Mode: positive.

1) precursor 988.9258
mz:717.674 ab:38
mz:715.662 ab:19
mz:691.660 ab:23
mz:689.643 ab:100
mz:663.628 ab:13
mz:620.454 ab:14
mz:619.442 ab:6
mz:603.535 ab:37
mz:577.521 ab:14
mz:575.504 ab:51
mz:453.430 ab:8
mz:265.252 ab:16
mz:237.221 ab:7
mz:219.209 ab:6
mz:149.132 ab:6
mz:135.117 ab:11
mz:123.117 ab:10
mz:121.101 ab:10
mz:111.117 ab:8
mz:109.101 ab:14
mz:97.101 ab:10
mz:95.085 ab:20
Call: [M+NH4]+ of TG 60:2, C63H118O6 (rule-based lipid annotation). Sum composition; the individual chains are not resolved. RT 29.9 min.
Peak assignments: 717.674 = C47H89O4+ | 715.662 = C47H87O4+ | 691.660 = C45H87O4+ | 689.643 = C45H85O4+ | 663.628 = C43H83O4+ | 603.535 = C39H71O4+ | 577.521 = C37H69O4+ | 575.504 = C37H67O4+ | 453.430 = C29H57O3+ | 265.252 = C18H33O+ | 237.221 = C16H29O+ | 149.132 = C11H17+ | 135.117 = C10H15+ | 123.117 = C9H15+ | 121.101 = C9H13+ | 111.117 = C8H15+ | 109.101 = C8H13+ | 97.101 = C7H13+ | 95.085 = C7H11+

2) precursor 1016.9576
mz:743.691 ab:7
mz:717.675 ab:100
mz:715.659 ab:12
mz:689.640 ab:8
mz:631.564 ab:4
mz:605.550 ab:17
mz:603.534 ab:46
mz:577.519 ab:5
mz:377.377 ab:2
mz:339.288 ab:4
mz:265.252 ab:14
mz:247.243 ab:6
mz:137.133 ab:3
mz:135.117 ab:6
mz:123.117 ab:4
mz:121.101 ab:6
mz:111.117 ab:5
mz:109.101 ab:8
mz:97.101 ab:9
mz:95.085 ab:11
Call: Level 3: TG 62:2 | C65H122O6 | [M+NH4]+. RT 30.2 min.
Peak assignments: 743.691 = C49H91O4+ | 717.675 = C47H89O4+ | 715.659 = C47H87O4+ | 631.564 = C41H75O4+ | 605.550 = C39H73O4+ | 603.534 = C39H71O4+ | 577.519 = C37H69O4+ | 339.288 = C21H39O3+ | 265.252 = C18H33O+ | 247.243 = C18H31+ | 135.117 = C10H15+ | 123.117 = C9H15+ | 121.101 = C9H13+ | 111.117 = C8H15+ | 109.101 = C8H13+ | 97.101 = C7H13+ | 95.085 = C7H11+

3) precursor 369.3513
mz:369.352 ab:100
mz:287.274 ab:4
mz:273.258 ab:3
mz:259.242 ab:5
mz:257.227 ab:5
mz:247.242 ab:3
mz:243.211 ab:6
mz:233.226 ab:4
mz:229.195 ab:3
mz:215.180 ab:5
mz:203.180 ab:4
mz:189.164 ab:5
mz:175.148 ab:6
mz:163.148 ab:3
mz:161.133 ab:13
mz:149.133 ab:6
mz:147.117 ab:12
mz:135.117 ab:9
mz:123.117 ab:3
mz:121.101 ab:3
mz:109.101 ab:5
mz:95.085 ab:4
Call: Ion formula C27H45+; adduct and structure open. Class: Steroids and steroid derivatives. RT 30.6 min.
Peak assignments: 369.352 = C27H45+ precursor | 287.274 = C21H35+ (C6H10 lost) | 273.258 = C20H33+ (C7H12 lost) | 259.242 = C19H31+ | 257.227 = C19H29+ | 247.242 = C18H31+ | 243.211 = C18H27+ | 233.226 = C17H29+ | 229.195 = C17H25+ | 215.180 = C16H23+ | 203.180 = C15H23+ | 189.164 = C14H21+ | 175.148 = C13H19+ | 163.148 = C12H19+ | 161.133 = C12H17+ | 149.133 = C11H17+ | 147.117 = C11H15+ | 135.117 = C10H15+ | 123.117 = C9H15+ | 121.101 = C9H13+ | 109.101 = C8H13+ | 95.085 = C7H11+

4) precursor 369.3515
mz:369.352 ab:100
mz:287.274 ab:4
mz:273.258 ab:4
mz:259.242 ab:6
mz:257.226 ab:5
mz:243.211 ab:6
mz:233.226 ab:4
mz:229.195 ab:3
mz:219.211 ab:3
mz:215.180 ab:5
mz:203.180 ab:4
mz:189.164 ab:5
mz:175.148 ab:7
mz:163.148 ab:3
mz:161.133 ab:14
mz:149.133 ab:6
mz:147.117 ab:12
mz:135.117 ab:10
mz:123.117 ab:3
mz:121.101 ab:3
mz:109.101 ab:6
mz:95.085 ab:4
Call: Ion formula C27H45+; adduct and structure open. Class: Steroids and steroid derivatives. RT 31.2 min.
Peak assignments: 369.352 = C27H45+ precursor | 287.274 = C21H35+ (C6H10 lost) | 273.258 = C20H33+ (C7H12 lost) | 259.242 = C19H31+ | 257.226 = C19H29+ | 243.211 = C18H27+ | 233.226 = C17H29+ | 229.195 = C17H25+ | 219.211 = C16H27+ | 215.180 = C16H23+ | 203.180 = C15H23+ | 189.164 = C14H21+ | 175.148 = C13H19+ | 163.148 = C12H19+ | 161.133 = C12H17+ | 149.133 = C11H17+ | 147.117 = C11H15+ | 135.117 = C10H15+ | 123.117 = C9H15+ | 121.101 = C9H13+ | 109.101 = C8H13+ | 95.085 = C7H11+

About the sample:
Organism or sample type: Homo sapiens
Mass spectrometer: LTQ Orbitrap Velos
This injection: method: positive ion mode lipidomics, LC-MS/MS; treatment: Zika virus infection; material: cultured cells (lipid extract); strain: Huh7 cell line; time: 48 h post infection
Data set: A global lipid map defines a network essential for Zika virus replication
Tags: lipidomics, Zika virus
